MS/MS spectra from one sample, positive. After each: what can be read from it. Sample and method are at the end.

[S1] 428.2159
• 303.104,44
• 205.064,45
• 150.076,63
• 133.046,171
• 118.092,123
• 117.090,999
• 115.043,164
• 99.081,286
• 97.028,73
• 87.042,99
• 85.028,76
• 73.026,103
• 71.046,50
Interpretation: Likely formula C17H30O11 ([M+NH4]+, ion C17H34NO11+). Confidence 0.98. Retention 2.0 min.
Peak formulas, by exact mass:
- 85.028 C4H5O2+
- 87.042 C4H7O2+
- 97.028 C5H5O2+
- 99.081 C6H11O+
- 117.090 C6H13O2+
- 150.076 C5H12NO4+
- 205.064 C15H9O+

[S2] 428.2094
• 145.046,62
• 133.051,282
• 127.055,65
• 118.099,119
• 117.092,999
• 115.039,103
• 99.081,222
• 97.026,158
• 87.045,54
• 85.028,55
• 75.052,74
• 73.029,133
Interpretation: Likely formula C17H30O11 ([M+NH4]+, ion C17H34NO11+). Confidence 0.98. Retention 2.0 min.
Peak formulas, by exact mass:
- 73.029 C3H5O2+
- 85.028 C4H5O2+
- 87.045 C4H7O2+
- 97.026 C5H5O2+
- 99.081 C6H11O+
- 115.039 C5H7O3+
- 117.092 C6H13O2+
- 127.055 C10H7+
- 133.051 C5H9O4+

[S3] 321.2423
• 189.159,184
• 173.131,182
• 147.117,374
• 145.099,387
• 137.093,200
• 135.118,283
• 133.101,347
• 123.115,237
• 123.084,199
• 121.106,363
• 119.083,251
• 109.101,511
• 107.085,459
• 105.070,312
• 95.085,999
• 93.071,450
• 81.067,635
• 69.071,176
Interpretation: The ion is C20H33O3+. Confidence 1.00. Retention 10.7 min.
Peak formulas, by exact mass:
- 69.071 C5H9+
- 93.071 C7H9+
- 95.085 C7H11+
- 105.070 C8H9+
- 107.085 C8H11+
- 109.101 C8H13+
- 123.115 C9H15+ (C11H18O3 lost)
- 133.101 C10H13+ (C10H20O3 lost)
- 135.118 C10H15+ (C10H18O3 lost)
- 147.117 C11H15+ (C9H18O3 lost)
- 173.131 C13H17+ (C7H16O3 lost)

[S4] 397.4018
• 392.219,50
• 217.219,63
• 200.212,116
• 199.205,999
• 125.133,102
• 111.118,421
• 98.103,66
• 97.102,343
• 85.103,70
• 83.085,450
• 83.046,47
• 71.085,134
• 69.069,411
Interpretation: The ion is C26H53O2+. Confidence 0.94. Retention 19.4 min.
Peak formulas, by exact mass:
- 69.069 C5H9+
- 71.085 C5H11+
- 83.085 C6H11+
- 97.102 C7H13+
- 111.118 C8H15+
- 125.133 C9H17+
- 199.205 C13H27O+ (C13H26O lost)

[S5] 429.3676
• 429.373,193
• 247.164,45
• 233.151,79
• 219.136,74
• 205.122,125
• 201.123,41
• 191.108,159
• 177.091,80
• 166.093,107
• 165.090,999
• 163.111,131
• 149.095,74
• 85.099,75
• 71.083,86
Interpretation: The ion is C29H49O2+. Likely class: Prenol lipids. Confidence 0.99. Retention 25.6 min.
Peak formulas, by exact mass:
- 149.095 C10H13O+
- 163.111 C11H15O+
- 165.090 C10H13O2+
- 177.091 C11H13O2+
- 191.108 C12H15O2+
- 205.122 C13H17O2+
- 219.136 C14H19O2+
- 233.151 C15H21O2+ (C14H28 lost)
- 429.373 C29H49O2+ (precursor)
Possible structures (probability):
- Cc1c(C)c2c(c(C)c1O)C=CC(C)(CCCC(C)CCCC(C)CCCC(C)C)O2 as [M+H]+: 0.12
- Tocopherylquinone, CC1=C(C)C(=O)C(CCC(C)(O)CCCC(C)CCCC(C)CCCC(C)C)=C(C)C1=O as [M+H-H2O]+: 0.09
- Cc1c(C)c2c(c(C)c1O)CCC(C)(CCCC(C)CCCC(C)CCCC(C)(C)O)O2 as [M+H-H2O]+: 0.04
- 13-hydroxy-alpha-tocopherol, Cc1c(C)c2c(c(C)c1O)CCC(C)(CCCC(C)CCCC(C)CCCC(C)CO)O2 as [M+H-H2O]+: 0.03
- something else: 0.72

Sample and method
Sample origin: Eremophila fraseri
Mass spectrometer: micrOTOF-Q II
Study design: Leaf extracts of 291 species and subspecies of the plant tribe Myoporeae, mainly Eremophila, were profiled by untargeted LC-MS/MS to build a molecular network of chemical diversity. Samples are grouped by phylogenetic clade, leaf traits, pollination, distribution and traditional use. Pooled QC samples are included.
Material: leaf extract
Phylogenetic clade: h11
Setting: eremean
Data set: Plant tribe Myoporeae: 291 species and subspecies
